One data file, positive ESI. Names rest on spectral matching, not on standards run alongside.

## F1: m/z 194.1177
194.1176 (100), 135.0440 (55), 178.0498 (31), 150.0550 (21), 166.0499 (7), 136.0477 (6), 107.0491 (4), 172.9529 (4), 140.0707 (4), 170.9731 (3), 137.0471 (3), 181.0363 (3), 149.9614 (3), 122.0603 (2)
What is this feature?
The ion is C11H16NO2+. (p = 0.98). RT 0.8 min.
Fragment ions: 107.0491 C7H7O+; 122.0603 C7H8NO+; 135.0440 C8H7O2+; 140.0707 C7H10NO2+; 150.0550 C8H8NO2+; 194.1176 C11H16NO2+ precursor

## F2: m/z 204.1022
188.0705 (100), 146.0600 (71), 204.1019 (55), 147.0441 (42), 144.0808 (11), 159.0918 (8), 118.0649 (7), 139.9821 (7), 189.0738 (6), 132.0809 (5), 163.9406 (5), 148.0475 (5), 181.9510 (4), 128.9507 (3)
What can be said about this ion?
Tentative composition C12H14NO2+. (p = 0.78). RT 1.2 min.
Fragment ions: 118.0649 C8H8N+; 132.0809 C9H10N+; 144.0808 C10H10N+; 146.0600 C9H8NO+; 147.0441 C9H7O2+; 188.0705 C11H10NO2+; 204.1019 C12H14NO2+ precursor

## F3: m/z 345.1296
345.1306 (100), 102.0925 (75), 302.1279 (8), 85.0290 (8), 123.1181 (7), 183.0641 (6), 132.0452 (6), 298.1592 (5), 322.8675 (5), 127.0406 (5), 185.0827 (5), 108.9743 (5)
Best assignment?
Unknown. RT 1.2 min.

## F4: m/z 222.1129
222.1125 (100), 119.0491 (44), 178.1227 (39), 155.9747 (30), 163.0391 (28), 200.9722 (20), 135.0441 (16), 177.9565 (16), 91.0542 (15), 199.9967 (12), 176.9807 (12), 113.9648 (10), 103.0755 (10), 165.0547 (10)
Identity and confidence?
The ion is C12H16NO3+. (p = 0.96). RT 1.4 min.
Fragment ions: 91.0542 C7H7+; 103.0755 C5H11O2+; 119.0491 C8H7O+; 135.0441 C8H7O2+; 163.0391 C9H7O3+; 165.0547 C9H9O3+; 178.1227 C11H16NO+; 222.1125 C12H16NO3+ precursor

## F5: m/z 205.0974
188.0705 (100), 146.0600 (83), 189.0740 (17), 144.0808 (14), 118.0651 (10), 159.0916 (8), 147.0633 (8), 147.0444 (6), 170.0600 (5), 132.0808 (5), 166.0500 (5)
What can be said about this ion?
Putatively Tryptophan (C11H12N2O2, [M+H]+): NC(Cc1c[nH]c2ccccc12)C(=O)O Alternative with the same formula: O=C(O)CNCc1c[nH]c2ccccc12. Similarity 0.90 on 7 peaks. RT 1.2 min.
Fragment ions: 118.0651 C8H8N+; 132.0808 C9H10N+; 144.0808 C10H10N+; 146.0600 C9H8NO+; 159.0916 C10H11N2+; 170.0600 C11H8NO+; 188.0705 C11H10NO2+

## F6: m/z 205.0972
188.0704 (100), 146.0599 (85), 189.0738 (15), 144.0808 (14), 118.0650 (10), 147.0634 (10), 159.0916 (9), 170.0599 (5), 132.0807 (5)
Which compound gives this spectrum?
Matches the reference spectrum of Tryptophan. Formula C11H12N2O2, ion [M+H]+, structure NC(Cc1c[nH]c2ccccc12)C(=O)O. The spectrum does not separate it from O=C(O)CNCc1c[nH]c2ccccc12. Compound class: Organoheterocyclic compounds / Indoles and derivatives. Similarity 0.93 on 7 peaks. RT 1.1 min.
Fragment ions: 118.0650 C8H8N+; 132.0807 C9H10N+; 144.0808 C10H10N+; 146.0599 C9H8NO+; 159.0916 C10H11N2+; 170.0599 C11H8NO+; 188.0704 C11H10NO2+

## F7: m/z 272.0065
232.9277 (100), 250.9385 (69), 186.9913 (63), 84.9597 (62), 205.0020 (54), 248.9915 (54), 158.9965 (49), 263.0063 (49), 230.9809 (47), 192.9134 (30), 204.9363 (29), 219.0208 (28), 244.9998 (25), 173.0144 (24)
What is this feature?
Unassigned. RT 0.7 min.

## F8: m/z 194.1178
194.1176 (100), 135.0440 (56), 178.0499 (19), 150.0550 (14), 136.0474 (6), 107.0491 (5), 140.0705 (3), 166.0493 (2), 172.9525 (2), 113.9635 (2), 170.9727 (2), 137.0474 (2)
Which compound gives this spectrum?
The ion is C11H16NO2+. (p = 0.98). RT 1.3 min.
Fragment ions: 107.0491 C7H7O+; 135.0440 C8H7O2+; 140.0705 C7H10NO2+; 150.0550 C8H8NO2+; 194.1176 C11H16NO2+ precursor

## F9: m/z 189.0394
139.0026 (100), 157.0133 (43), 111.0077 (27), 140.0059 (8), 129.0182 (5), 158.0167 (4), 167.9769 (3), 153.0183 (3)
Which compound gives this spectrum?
Likely formula C7H8O6 ([M+H]+, ion C7H9O6+). (p = 0.93). RT 0.7 min.
Fragment ions: 111.0077 C5H3O3+; 129.0182 C5H5O4+; 157.0133 C6H5O5+
Possible structures for C7H8O6 [M+H]+ (probability): 2-(2-methoxy-2-oxoethylidene)butanedioic acid, COC(=O)C=C(CC(=O)O)C(=O)O, p=26%; 3-(methoxycarbonyl)pent-2-enedioic acid, COC(=O)C(=CC(=O)O)CC(=O)O, p=13%; something else, p=61%

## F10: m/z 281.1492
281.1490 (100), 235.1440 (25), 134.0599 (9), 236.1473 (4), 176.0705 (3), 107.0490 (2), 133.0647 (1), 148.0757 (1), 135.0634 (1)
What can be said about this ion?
Tentative composition C14H21N2O4+. Likely class: Carboxylic acids and derivatives. (p = 0.90). RT 0.7 min.
Fragment ions: 107.0490 C7H7O+; 133.0647 C9H9O+; 134.0599 C8H8NO+; 148.0757 C9H10NO+; 176.0705 C10H10NO2+; 235.1440 C13H19N2O2+; 281.1490 C14H21N2O4+ precursor
Possible structures for C14H20N2O4 [M+H]+ (probability): CCC(C)C(N=Cc1c(CO)cnc(C)c1O)C(=O)O, p=17%; Val-Tyr, CC(C)C(N)C(=O)NC(Cc1ccc(O)cc1)C(=O)O, p=3%; something else, p=80%

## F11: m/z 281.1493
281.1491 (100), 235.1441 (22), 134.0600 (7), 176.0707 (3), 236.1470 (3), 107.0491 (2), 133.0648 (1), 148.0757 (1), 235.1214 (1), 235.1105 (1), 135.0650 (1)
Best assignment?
Tentative composition C14H21N2O4+. Likely class: Carboxylic acids and derivatives. (p = 0.90). RT 0.8 min.
Fragment ions: 107.0491 C7H7O+; 133.0648 C9H9O+; 134.0600 C8H8NO+; 148.0757 C9H10NO+; 176.0707 C10H10NO2+; 235.1441 C13H19N2O2+; 281.1491 C14H21N2O4+ precursor
Possible structures for C14H20N2O4 [M+H]+ (probability): CCC(C)C(N=Cc1c(CO)cnc(C)c1O)C(=O)O, p=17%; Val-Tyr, CC(C)C(N)C(=O)NC(Cc1ccc(O)cc1)C(=O)O, p=3%; something else, p=80%

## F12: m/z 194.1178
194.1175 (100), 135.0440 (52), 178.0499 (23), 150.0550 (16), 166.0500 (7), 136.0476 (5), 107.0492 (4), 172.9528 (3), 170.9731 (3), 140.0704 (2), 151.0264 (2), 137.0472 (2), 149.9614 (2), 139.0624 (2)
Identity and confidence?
The ion is C11H16NO2+. (p = 0.98). RT 1.2 min.
Fragment ions: 107.0492 C7H7O+; 135.0440 C8H7O2+; 140.0704 C7H10NO2+; 150.0550 C8H8NO2+; 194.1175 C11H16NO2+ precursor

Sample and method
Species: Zea mays with Bacillus subtilis
Instrument: Q-Exactive
Preparation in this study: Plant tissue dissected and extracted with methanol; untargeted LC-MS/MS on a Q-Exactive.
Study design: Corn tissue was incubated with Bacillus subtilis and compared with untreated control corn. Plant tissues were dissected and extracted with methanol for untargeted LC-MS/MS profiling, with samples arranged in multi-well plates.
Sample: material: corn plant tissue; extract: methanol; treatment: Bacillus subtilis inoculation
Title: Corn-Bacillus Interaction V
